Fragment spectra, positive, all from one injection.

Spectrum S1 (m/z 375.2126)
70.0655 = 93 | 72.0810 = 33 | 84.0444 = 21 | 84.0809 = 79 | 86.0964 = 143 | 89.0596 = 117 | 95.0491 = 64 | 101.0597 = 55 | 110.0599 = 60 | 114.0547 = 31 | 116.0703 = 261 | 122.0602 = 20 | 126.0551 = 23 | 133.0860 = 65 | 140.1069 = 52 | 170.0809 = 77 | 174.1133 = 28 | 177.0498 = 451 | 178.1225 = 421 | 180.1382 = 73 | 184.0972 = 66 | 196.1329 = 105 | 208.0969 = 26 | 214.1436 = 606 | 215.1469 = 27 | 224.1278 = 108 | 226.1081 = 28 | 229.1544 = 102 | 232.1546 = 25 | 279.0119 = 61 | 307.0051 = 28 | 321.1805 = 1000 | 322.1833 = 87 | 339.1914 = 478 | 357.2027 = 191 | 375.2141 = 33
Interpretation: C17H31N2O7+; most likely C17H30N2O7 as [M+H]+. No structure assigned. Class: Carboxylic acids and derivatives. tR 93 s.
Peaks: 375.2141 C17H31N2O7+ (precursor); 357.2027 C17H29N2O6+ loss of H2O; 339.1914 C17H27N2O5+ loss of 2 H2O; 321.1805 C17H25N2O4+ loss of 3 H2O; 229.1544 C11H21N2O3+ loss of C6H10O4; 224.1278 C12H18NO3+ loss of C5H13NO4; 214.1436 C11H20NO3+ loss of C6H11NO4; 196.1329 C11H18NO2+ loss of C6H13NO5; 184.0972 C9H14NO3+ loss of C8H17NO4; 180.1382 C11H18NO+ loss of C6H13NO6; 178.1225 C11H16NO+ loss of C6H15NO6; 177.0498 C5H9N2O5+ loss of C12H22O2; 170.0809 C8H12NO3+; 140.1069 C8H14NO+; 116.0703 C5H10NO2+; 110.0599 C6H8NO+; 101.0597 C5H9O2+; 95.0491 C6H7O+; 89.0596 C4H9O2+; 86.0964 C5H12N+; 84.0809 C5H10N+; 70.0655 C4H8N+

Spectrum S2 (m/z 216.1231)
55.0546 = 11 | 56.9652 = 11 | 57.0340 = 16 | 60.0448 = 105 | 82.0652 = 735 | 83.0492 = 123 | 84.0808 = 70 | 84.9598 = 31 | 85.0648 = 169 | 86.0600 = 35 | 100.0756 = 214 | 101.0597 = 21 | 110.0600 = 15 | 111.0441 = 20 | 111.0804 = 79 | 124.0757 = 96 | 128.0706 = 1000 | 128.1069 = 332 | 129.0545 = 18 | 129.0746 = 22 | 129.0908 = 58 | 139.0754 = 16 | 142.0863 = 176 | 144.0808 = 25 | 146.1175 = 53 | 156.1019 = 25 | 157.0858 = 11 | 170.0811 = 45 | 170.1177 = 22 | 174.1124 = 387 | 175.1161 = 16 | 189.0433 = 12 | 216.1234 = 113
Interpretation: Composition C10H18NO4+; not identified further. tR 110 s.
Peaks: 216.1234 C10H18NO4+ (precursor); 174.1124 C8H16NO3+ loss of C2H2O; 170.0811 C8H12NO3+ loss of C2H6O; 146.1175 C7H16NO2+ loss of C3H2O2; 142.0863 C7H12NO2+ loss of C3H6O2; 129.0908 C7H13O2+ loss of C3H5NO2; 128.1069 C7H14NO+ loss of C3H4O3; 128.0706 C6H10NO2+ loss of C4H8O2; 124.0757 C7H10NO+ loss of C3H8O3; 111.0804 C7H11O+ loss of C3H7NO3; 100.0756 C5H10NO+ loss of C5H8O3; 85.0648 C5H9O+ loss of C5H9NO3; 84.0808 C5H10N+ loss of C5H8O4; 83.0492 C5H7O+ loss of C5H11NO3; 82.0652 C5H8N+ loss of C5H10O4; 60.0448 C2H6NO+ loss of C8H12O3

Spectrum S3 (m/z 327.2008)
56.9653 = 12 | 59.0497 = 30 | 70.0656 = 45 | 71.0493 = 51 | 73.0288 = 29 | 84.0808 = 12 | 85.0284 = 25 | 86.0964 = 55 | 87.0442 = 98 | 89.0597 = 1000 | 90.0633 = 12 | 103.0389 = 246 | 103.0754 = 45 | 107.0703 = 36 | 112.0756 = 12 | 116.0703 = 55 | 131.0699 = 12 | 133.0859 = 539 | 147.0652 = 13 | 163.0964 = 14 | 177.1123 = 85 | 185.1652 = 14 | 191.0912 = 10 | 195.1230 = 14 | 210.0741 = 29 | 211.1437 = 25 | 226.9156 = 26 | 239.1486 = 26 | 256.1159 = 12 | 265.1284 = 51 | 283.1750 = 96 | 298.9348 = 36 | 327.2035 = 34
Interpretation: [M+H]+ of C14H30O8: heptaethylene glycol, OCCOCCOCCOCCOCCOCCOCCO. Class: Organooxygen compounds. tR 105 s.
Peaks: 327.2035 C14H31O8+ (precursor); 283.1750 C12H27O7+ loss of C2H4O; 265.1284 C11H21O7+ loss of C3H10O; 177.1123 C8H17O4+ loss of C6H14O4; 103.0754 C5H11O2+; 103.0389 C4H7O3+; 89.0597 C4H9O2+; 87.0442 C4H7O2+; 71.0493 C4H7O+
Candidates for C14H30O8 [M+H]+, with the chance of each: heptaethylene glycol, OCCOCCOCCOCCOCCOCCOCCO 95%; something else 5%

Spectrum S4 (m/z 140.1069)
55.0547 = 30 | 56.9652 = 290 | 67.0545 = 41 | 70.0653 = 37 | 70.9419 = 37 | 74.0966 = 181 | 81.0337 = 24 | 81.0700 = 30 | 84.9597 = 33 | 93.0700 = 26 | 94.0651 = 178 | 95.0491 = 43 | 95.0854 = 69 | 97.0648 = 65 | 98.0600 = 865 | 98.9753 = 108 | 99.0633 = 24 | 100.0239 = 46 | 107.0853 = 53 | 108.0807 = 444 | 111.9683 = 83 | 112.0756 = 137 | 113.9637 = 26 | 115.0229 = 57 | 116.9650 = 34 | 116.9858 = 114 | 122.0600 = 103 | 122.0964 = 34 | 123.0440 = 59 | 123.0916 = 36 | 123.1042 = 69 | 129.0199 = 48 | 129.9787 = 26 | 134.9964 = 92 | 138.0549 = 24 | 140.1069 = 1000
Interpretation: C8H14NO+; most likely C8H13NO as [M+H]+. No structure assigned. tR 64 s.
Peaks: 140.1069 C8H14NO+ (precursor); 112.0756 C6H10NO+ loss of C2H4; 108.0807 C7H10N+ loss of CH4O; 98.0600 C5H8NO+ loss of C3H6; 97.0648 C6H9O+ loss of C2H5N; 95.0854 C7H11+ loss of CH3NO; 95.0491 C6H7O+ loss of C2H7N; 94.0651 C6H8N+ loss of C2H6O; 74.0966 C4H12N+ loss of C4H2O; 70.0653 C4H8N+ loss of C4H6O; 67.0545 C5H7+ loss of C3H7NO

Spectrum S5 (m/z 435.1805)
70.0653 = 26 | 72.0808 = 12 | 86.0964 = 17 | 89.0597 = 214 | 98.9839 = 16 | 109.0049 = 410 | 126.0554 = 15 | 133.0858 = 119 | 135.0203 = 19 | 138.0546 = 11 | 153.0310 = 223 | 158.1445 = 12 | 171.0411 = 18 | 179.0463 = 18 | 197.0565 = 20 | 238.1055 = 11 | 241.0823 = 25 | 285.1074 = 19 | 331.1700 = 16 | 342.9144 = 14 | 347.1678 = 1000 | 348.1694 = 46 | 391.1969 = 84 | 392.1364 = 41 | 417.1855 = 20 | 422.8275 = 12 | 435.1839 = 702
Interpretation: No confident match or formula. tR 110 s.

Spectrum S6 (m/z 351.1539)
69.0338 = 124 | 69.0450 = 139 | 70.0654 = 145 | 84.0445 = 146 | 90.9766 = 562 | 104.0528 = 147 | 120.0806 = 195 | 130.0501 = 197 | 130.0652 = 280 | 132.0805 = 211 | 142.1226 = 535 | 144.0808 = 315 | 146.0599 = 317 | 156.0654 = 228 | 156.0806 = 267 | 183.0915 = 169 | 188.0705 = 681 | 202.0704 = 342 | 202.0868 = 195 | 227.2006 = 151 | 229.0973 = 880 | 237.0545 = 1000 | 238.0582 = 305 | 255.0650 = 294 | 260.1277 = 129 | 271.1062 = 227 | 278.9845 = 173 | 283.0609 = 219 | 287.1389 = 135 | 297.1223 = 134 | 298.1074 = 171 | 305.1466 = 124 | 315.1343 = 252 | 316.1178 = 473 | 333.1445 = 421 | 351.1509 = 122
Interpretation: C17H23N2O6+; most likely C17H22N2O6 as [M+H]+. No structure assigned. tR 76 s.
Peaks: 351.1509 C17H23N2O6+ (precursor); 333.1445 C17H21N2O5+ loss of H2O; 316.1178 C17H18NO5+ loss of H2O + NH3; 315.1343 C17H19N2O4+ loss of 2 H2O; 298.1074 C17H16NO4+ loss of 2 H2O + NH3; 297.1223 C17H17N2O3+ loss of 3 H2O; 287.1389 C16H19N2O3+ loss of CH2O2 + H2O; 271.1062 C15H15N2O3+ loss of C2H8O3; 260.1277 C15H18NO3+ loss of C2H5NO3; 255.0650 C15H11O4+ loss of C2H12N2O2; 237.0545 C15H9O3+ loss of C2H14N2O3; 229.0973 C13H13N2O2+ loss of C4H10O4; 202.0868 C12H12NO2+ loss of C5H11NO4; 202.0704 C8H12NO5+ loss of C9H11NO; 188.0705 C11H10NO2+ loss of C6H13NO4; 183.0915 C12H11N2+ loss of C5H12O6; 156.0806 C11H10N+ loss of C6H13NO6; 156.0654 C7H10NO3+ loss of C10H13NO3; 146.0599 C9H8NO+; 144.0808 C10H10N+; 142.1226 C8H16NO+; 132.0805 C9H10N+; 130.0652 C9H8N+; 130.0501 C5H8NO3+; 120.0806 C8H10N+; 84.0445 C4H6NO+; 70.0654 C4H8N+; 69.0450 C3H5N2+; 69.0338 C4H5O+

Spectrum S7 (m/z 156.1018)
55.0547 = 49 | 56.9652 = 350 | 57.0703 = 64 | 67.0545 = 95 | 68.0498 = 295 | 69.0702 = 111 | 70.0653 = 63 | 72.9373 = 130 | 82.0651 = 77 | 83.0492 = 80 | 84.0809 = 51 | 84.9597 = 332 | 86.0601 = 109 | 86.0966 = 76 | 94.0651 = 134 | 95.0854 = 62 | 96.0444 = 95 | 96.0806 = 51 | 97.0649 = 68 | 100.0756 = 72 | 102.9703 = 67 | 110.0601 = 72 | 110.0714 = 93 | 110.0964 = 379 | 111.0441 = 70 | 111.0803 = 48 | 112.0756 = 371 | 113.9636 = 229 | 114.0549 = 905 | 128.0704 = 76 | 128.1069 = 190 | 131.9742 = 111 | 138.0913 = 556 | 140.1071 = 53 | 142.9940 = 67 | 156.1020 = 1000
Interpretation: Composition C8H14NO2+; not identified further. tR 98 s.
Peaks: 156.1020 C8H14NO2+ (precursor); 138.0913 C8H12NO+ loss of H2O; 128.1069 C7H14NO+ loss of CO; 128.0704 C6H10NO2+ loss of C2H4; 114.0549 C5H8NO2+ loss of C3H6; 112.0756 C6H10NO+ loss of C2H4O; 111.0803 C7H11O+ loss of CH3NO; 111.0441 C6H7O2+ loss of C2H7N; 110.0964 C7H12N+ loss of CH2O2; 110.0601 C6H8NO+ loss of C2H6O; 100.0756 C5H10NO+ loss of C3H4O; 97.0649 C6H9O+ loss of C2H5NO; 96.0806 C6H10N+ loss of C2H4O2; 96.0444 C5H6NO+ loss of C3H8O; 95.0854 C7H11+ loss of CH3NO2; 94.0651 C6H8N+ loss of C2H6O2; 86.0966 C5H12N+ loss of C3H2O2; 86.0601 C4H8NO+ loss of C4H6O; 84.0809 C5H10N+ loss of C3H4O2; 83.0492 C5H7O+ loss of C3H7NO; 82.0651 C5H8N+ loss of C3H6O2; 70.0653 C4H8N+ loss of C4H6O2; 69.0702 C5H9+ loss of C3H5NO2; 68.0498 C4H6N+ loss of C4H8O2; 67.0545 C5H7+ loss of C3H7NO2; 57.0703 C4H9+ loss of C4H5NO2; 55.0547 C4H7+ loss of C4H7NO2

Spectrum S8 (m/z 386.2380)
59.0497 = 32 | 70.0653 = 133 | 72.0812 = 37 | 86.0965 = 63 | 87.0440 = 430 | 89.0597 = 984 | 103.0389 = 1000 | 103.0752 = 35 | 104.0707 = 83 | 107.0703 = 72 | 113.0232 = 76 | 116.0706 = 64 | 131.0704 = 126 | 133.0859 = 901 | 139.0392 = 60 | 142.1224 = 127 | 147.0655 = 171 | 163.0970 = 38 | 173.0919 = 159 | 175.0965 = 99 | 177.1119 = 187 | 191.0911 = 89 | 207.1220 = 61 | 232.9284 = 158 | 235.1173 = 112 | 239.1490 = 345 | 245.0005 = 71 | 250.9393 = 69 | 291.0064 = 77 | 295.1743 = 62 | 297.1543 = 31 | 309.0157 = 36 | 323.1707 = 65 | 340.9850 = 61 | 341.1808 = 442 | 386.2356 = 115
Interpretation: C16H36NO9+; most likely C16H32O9 as [M+NH4]+. No structure assigned. tR 95 s.
Peaks: 386.2356 C16H36NO9+ (precursor); 341.1808 C14H29O9+ loss of C2H7N; 323.1707 C14H27O8+ loss of C2H9NO; 295.1743 C13H27O7+ loss of C3H9NO2; 239.1490 C10H23O6+ loss of C6H13NO3; 207.1220 C9H19O5+ loss of C7H17NO4; 191.0911 C8H15O5+ loss of C8H21NO4; 177.1119 C8H17O4+; 175.0965 C8H15O4+; 147.0655 C6H11O4+; 139.0392 C7H7O3+; 131.0704 C6H11O3+; 113.0232 C5H5O3+; 107.0703 C4H11O3+; 103.0389 C4H7O3+; 89.0597 C4H9O2+; 87.0440 C4H7O2+
Candidates for C16H32O9 [M+NH4]+, with the chance of each: CCOC(=O)COCCOCCOCCOCCOCCOCCO 14%; something else 86%

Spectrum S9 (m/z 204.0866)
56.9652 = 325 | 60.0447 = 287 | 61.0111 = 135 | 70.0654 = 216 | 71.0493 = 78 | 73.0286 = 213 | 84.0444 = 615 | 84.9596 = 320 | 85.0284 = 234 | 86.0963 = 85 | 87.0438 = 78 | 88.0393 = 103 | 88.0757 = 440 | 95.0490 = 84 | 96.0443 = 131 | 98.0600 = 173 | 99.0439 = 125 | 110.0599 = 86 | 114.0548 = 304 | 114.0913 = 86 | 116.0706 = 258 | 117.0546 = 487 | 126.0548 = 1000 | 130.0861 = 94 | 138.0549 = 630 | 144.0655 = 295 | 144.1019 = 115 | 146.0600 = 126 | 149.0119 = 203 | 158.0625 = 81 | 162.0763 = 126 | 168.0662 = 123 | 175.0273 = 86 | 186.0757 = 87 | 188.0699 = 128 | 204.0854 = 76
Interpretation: Composition C8H14NO5+; not identified further. tR 96 s.
Peaks: 204.0854 C8H14NO5+ (precursor); 186.0757 C8H12NO4+ loss of H2O; 168.0662 C8H10NO3+ loss of 2 H2O; 162.0763 C6H12NO4+ loss of C2H2O; 144.0655 C6H10NO3+ loss of C2H4O2; 138.0549 C7H8NO2+ loss of CH6O3; 130.0861 C6H12NO2+ loss of C2H2O3; 126.0548 C6H8NO2+ loss of C2H6O3; 117.0546 C5H9O3+ loss of C3H5NO2; 116.0706 C5H10NO2+ loss of C3H4O3; 114.0913 C6H12NO+ loss of C2H2O4; 114.0548 C5H8NO2+ loss of C3H6O3; 110.0599 C6H8NO+ loss of C2H6O4; 99.0439 C5H7O2+ loss of C3H7NO3; 98.0600 C5H8NO+ loss of C3H6O4; 96.0443 C5H6NO+ loss of C3H8O4; 95.0490 C6H7O+ loss of C2H7NO4; 88.0757 C4H10NO+ loss of C4H4O4; 88.0393 C3H6NO2+ loss of C5H8O3; 87.0438 C4H7O2+ loss of C4H7NO3; 86.0963 C5H12N+ loss of C3H2O5; 85.0284 C4H5O2+ loss of C4H9NO3; 84.0444 C4H6NO+ loss of C4H8O4; 73.0286 C3H5O2+ loss of C5H9NO3; 71.0493 C4H7O+ loss of C4H7NO4; 70.0654 C4H8N+ loss of C4H6O5; 60.0447 C2H6NO+ loss of C6H8O4
Candidates, with the chance of each: N-acetylglucosamine, CC(=O)NC1C(O)OC(CO)C(O)C1O as [M+H-H2O]+ 17%; CC1=NC2C(O1)OC(CO)C(O)C2O as [M+H]+ 10%; CC(=O)NC1COC(CO)C(=O)C1O as [M+H]+ 6%; CC(=O)NC1C(O)C(O)OC(CO)C1O as [M+H-H2O]+ 4%; N-Acetyl-D-Mannosamine, CC(=O)NC(C=O)C(O)C(O)C(O)CO as [M+H-H2O]+ 4%; something else 59%

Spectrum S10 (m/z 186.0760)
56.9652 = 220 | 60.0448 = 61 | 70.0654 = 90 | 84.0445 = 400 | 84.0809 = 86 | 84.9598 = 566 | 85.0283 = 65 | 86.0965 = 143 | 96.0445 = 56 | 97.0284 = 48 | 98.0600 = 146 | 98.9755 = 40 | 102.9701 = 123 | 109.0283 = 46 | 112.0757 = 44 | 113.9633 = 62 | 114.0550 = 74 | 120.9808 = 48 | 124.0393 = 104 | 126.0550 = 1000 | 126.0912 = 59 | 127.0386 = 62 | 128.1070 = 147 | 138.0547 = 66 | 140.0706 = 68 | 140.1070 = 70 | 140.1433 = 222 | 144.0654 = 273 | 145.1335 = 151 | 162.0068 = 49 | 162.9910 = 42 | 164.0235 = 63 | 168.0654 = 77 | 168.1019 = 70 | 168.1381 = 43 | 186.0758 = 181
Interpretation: Composition C8H12NO4+; not identified further. tR 85 s.
Peaks: 186.0758 C8H12NO4+ (precursor); 168.0654 C8H10NO3+ loss of H2O; 144.0654 C6H10NO3+ loss of C2H2O; 140.0706 C7H10NO2+ loss of CH2O2; 138.0547 C7H8NO2+ loss of CH4O2; 127.0386 C6H7O3+ loss of C2H5NO; 126.0550 C6H8NO2+ loss of C2H4O2; 124.0393 C6H6NO2+ loss of C2H6O2; 114.0550 C5H8NO2+ loss of C3H4O2; 112.0757 C6H10NO+ loss of C2H2O3; 109.0283 C6H5O2+ loss of C2H7NO2; 98.0600 C5H8NO+ loss of C3H4O3; 97.0284 C5H5O2+ loss of C3H7NO2; 96.0445 C5H6NO+ loss of C3H6O3; 86.0965 C5H12N+ loss of C3O4; 85.0283 C4H5O2+ loss of C4H7NO2; 84.0809 C5H10N+ loss of C3H2O4; 84.0445 C4H6NO+ loss of C4H6O3; 70.0654 C4H8N+ loss of C4H4O4; 60.0448 C2H6NO+ loss of C6H6O3
Candidates for C8H13NO5 [M+H-H2O]+, with the chance of each: CC(=O)NC1C2OCC(O2)C(O)C1O 16%; something else 84%

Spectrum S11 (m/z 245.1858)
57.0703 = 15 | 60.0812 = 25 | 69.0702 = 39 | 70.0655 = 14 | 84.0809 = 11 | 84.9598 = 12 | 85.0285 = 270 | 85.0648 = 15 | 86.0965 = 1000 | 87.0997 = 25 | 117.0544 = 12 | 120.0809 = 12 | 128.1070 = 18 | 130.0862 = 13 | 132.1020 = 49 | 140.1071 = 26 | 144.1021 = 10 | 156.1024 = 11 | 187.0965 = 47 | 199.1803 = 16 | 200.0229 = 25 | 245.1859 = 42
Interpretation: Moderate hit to Leucylleucine, CC(C)CC(N)C(O)=NC(CC(C)C)C(=O)O; C12H24N2O3 as [M+H]+. The formula is firmer than the structure. Ambiguous: H-Leu-Ile-OH (CCC(C)C(NC(=O)C(N)CC(C)C)C(=O)O) fits too. (Organic acids and derivatives / Carboxylic acids and derivatives). tR 112 s.
Peaks: 245.1859 C12H25N2O3+ (precursor); 199.1803 C11H23N2O+ loss of CH2O2; 132.1020 C6H14NO2+ loss of C6H11NO; 120.0809 C8H10N+ loss of C4H15NO3; 86.0965 C5H12N+ loss of C7H13NO3; 84.0809 C5H10N+ loss of C7H15NO3; 70.0655 C4H8N+ loss of C8H17NO3

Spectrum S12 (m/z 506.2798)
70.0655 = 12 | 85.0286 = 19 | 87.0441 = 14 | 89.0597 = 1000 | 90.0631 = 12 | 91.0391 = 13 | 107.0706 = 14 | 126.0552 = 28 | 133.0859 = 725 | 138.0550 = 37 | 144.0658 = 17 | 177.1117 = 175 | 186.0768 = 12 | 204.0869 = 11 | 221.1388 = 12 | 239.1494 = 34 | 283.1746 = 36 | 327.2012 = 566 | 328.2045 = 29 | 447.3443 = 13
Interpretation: C20H44NO13+; most likely C20H40O13 as [M+NH4]+. No structure assigned. Class: Organooxygen compounds. tR 84 s.
Peaks: 327.2012 C14H31O8+ loss of C6H13NO5; 177.1117 C8H17O4+; 89.0597 C4H9O2+
Candidates for C20H40O13 [M+NH4]+, with the chance of each: OCCOCCOCCOCCOCCOCCOCCOC1OC(CO)C(O)C(O)C1O (in silico) 20%; something else 80%

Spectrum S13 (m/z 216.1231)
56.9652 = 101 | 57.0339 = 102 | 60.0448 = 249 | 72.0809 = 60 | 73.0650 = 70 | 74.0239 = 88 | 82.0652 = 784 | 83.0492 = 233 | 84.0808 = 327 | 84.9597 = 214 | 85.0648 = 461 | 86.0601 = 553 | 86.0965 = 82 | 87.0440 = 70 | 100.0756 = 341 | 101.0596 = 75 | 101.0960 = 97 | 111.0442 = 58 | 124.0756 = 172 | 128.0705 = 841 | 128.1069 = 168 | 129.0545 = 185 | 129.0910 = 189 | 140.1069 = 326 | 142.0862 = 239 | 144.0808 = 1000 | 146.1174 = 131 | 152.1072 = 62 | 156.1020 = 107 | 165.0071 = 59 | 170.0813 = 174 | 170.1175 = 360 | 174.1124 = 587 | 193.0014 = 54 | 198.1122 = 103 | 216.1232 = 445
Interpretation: C10H18NO4+; most likely C10H17NO4 as [M+H]+. No structure assigned. Class: Carboxylic acids and derivatives. tR 80 s.
Peaks: 216.1232 C10H18NO4+ (precursor); 198.1122 C10H16NO3+ loss of H2O; 174.1124 C8H16NO3+ loss of C2H2O; 170.1175 C9H16NO2+ loss of CH2O2; 170.0813 C8H12NO3+ loss of C2H6O; 156.1020 C8H14NO2+ loss of C2H4O2; 152.1072 C9H14NO+ loss of CH2O2 + H2O; 146.1174 C7H16NO2+ loss of C3H2O2; 144.0808 C10H10N+ loss of H8O4; 142.0862 C7H12NO2+ loss of C3H6O2; 140.1069 C8H14NO+ loss of C2H4O3; 129.0910 C7H13O2+ loss of C3H5NO2; 129.0545 C6H9O3+ loss of C4H9NO; 128.1069 C7H14NO+ loss of C3H4O3; 128.0705 C6H10NO2+ loss of C4H8O2; 124.0756 C7H10NO+ loss of C3H8O3; 111.0442 C6H7O2+ loss of C4H11NO2; 101.0960 C6H13O+ loss of C4H5NO3; 101.0596 C5H9O2+ loss of C5H9NO2; 100.0756 C5H10NO+ loss of C5H8O3; 87.0440 C4H7O2+ loss of C6H11NO2; 86.0965 C5H12N+ loss of C5H6O4; 86.0601 C4H8NO+ loss of C6H10O3; 85.0648 C5H9O+ loss of C5H9NO3; 84.0808 C5H10N+ loss of C5H8O4; 83.0492 C5H7O+ loss of C5H11NO3; 82.0652 C5H8N+ loss of C5H10O4; 74.0239 C2H4NO2+ loss of C8H14O2; 73.0650 C4H9O+ loss of C6H9NO3; 72.0809 C4H10N+ loss of C6H8O4; 60.0448 C2H6NO+ loss of C8H12O3; 57.0339 C3H5O+ loss of C7H13NO3

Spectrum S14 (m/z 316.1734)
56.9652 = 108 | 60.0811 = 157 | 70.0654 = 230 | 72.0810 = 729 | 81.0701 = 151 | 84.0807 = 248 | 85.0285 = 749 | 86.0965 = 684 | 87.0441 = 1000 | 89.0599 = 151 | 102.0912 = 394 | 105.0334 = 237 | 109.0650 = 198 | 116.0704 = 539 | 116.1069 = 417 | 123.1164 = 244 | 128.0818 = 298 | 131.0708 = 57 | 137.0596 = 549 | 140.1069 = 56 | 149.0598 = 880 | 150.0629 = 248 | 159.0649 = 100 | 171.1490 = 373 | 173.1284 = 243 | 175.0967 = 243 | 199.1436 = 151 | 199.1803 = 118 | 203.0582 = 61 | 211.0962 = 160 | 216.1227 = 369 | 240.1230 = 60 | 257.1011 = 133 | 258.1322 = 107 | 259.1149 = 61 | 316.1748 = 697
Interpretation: CAR 8:2;O2, C15H25NO6, [M+H]+; acylcarnitine by its class-specific fragments. tR 105 s.
Peaks: 316.1748 C15H26NO6+ (precursor); 258.1322 C12H20NO5+ loss of C3H6O; 257.1011 C12H17O6+ loss of C3H9N; 240.1230 C12H18NO4+ loss of C3H8O2; 216.1227 C10H18NO4+ loss of C5H8O2; 211.0962 C11H15O4+ loss of C4H11NO2; 175.0967 C8H15O4+ loss of C7H11NO2; 159.0649 C7H11O4+ loss of C8H15NO2; 149.0598 C9H9O2+ loss of C6H17NO4; 140.1069 C8H14NO+ loss of C7H12O5; 137.0596 C8H9O2+ loss of C7H17NO4; 131.0708 C6H11O3+ loss of C9H15NO3; 123.1164 C9H15+ loss of C6H11NO6; 116.1069 C6H14NO+; 116.0704 C5H10NO2+; 109.0650 C7H9O+; 105.0334 C7H5O+; 102.0912 C5H12NO+; 89.0599 C4H9O2+; 87.0441 C4H7O2+; 86.0965 C5H12N+; 85.0285 C4H5O2+; 84.0807 C5H10N+; 81.0701 C6H9+; 72.0810 C4H10N+; 70.0654 C4H8N+; 60.0811 C3H10N+

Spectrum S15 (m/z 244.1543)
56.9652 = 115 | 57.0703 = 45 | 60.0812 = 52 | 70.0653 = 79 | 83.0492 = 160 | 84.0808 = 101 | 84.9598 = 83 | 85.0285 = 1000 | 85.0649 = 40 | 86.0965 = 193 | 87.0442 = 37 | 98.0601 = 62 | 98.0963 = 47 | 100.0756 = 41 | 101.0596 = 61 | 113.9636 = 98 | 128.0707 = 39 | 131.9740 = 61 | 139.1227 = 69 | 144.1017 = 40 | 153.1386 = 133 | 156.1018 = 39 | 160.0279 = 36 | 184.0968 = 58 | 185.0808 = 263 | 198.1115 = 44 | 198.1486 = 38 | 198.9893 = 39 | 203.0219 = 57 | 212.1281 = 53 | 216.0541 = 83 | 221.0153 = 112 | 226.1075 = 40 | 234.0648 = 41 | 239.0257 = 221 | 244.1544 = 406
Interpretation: CAR 5:1, C12H21NO4, [M+H]+; acylcarnitine by its class-specific fragments. Double-bond position and branching are not determined. tR 65 s.
Peaks: 244.1544 C12H22NO4+ (precursor); 212.1281 C11H18NO3+ loss of CH4O; 198.1115 C10H16NO3+ loss of C2H6O; 185.0808 C9H13O4+ loss of C3H9N; 184.0968 C9H14NO3+ loss of C3H8O; 101.0596 C5H9O2+ loss of C7H13NO2; 100.0756 C5H10NO+ loss of C7H12O3; 98.0963 C6H12N+ loss of C6H10O4; 98.0601 C5H8NO+ loss of C7H14O3; 86.0965 C5H12N+ loss of C7H10O4; 85.0285 C4H5O2+ loss of C8H17NO2; 84.0808 C5H10N+ loss of C7H12O4; 83.0492 C5H7O+ loss of C7H15NO3; 70.0653 C4H8N+ loss of C8H14O4; 60.0812 C3H10N+ loss of C9H12O4; 57.0703 C4H9+ loss of C8H13NO4

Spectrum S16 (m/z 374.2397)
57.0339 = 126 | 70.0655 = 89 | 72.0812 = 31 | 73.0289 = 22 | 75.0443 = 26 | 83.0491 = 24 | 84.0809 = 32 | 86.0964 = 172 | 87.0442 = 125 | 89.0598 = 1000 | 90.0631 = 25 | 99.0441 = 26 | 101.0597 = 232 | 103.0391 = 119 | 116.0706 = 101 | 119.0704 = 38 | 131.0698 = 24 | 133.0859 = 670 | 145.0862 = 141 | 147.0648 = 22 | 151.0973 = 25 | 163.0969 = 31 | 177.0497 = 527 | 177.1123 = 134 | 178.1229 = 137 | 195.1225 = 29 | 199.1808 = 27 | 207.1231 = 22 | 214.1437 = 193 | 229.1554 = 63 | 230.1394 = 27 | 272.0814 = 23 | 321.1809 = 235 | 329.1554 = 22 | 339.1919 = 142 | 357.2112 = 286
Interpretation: C15H36NO9+; most likely C15H32O9 as [M+NH4]+. No structure assigned. tR 106 s.
Peaks: 357.2112 C15H33O9+ loss of NH3; 178.1229 C11H16NO+ loss of C4H20O8; 177.1123 C8H17O4+ loss of C7H19NO5; 145.0862 C7H13O3+; 103.0391 C4H7O3+; 101.0597 C5H9O2+; 89.0598 C4H9O2+; 87.0442 C4H7O2+; 57.0339 C3H5O+
Candidates for C15H32O9 [M+NH4]+, with the chance of each: OCCOCCOCCOCCOCCOCCOCC(O)CO 30%; something else 70%

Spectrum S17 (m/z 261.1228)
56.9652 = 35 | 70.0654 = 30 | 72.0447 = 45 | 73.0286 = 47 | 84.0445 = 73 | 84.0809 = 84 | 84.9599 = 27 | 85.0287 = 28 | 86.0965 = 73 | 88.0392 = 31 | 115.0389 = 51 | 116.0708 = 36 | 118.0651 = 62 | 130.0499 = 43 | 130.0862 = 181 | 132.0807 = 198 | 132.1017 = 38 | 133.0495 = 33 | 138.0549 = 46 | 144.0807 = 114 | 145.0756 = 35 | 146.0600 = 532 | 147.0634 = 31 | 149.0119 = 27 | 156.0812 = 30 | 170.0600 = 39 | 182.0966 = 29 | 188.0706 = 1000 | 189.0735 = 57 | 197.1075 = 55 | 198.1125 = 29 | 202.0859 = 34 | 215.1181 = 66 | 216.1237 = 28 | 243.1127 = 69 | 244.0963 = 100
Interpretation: Unassigned. tR 71 s.

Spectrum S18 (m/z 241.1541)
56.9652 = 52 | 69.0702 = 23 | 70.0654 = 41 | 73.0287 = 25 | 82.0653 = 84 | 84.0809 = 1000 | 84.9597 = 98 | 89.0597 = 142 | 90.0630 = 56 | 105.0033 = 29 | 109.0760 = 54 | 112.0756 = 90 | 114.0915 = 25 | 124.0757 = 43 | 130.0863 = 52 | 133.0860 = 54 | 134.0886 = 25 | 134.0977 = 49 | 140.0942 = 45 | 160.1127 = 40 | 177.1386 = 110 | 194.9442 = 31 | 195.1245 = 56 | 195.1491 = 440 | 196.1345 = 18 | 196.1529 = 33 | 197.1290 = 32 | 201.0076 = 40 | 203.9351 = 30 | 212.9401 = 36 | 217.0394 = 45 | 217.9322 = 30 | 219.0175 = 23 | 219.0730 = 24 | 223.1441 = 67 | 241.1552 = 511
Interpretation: C12H21N2O3+; most likely C12H20N2O3 as [M+H]+. No structure assigned. Class: Carboxylic acids and derivatives. tR 97 s.
Peaks: 241.1552 C12H21N2O3+ (precursor); 223.1441 C12H19N2O2+ loss of H2O; 195.1491 C11H19N2O+ loss of CH2O2; 177.1386 C11H17N2+ loss of CH2O2 + H2O; 130.0863 C6H12NO2+ loss of C6H9NO; 124.0757 C7H10NO+ loss of C5H11NO2; 112.0756 C6H10NO+ loss of C6H11NO2; 109.0760 C6H9N2+ loss of C6H12O3; 84.0809 C5H10N+ loss of C7H11NO3; 82.0653 C5H8N+ loss of C7H13NO3; 70.0654 C4H8N+ loss of C8H13NO3

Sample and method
Organism or sample type: Homo sapiens
MS platform: Q Exactive
Study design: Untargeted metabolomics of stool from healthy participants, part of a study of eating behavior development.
Sample: clinical group: healthy; extract: ethanol-water (9:1); method: C18 RP-UHPLC, Q Exactive, positive mode; material: stool
Dataset: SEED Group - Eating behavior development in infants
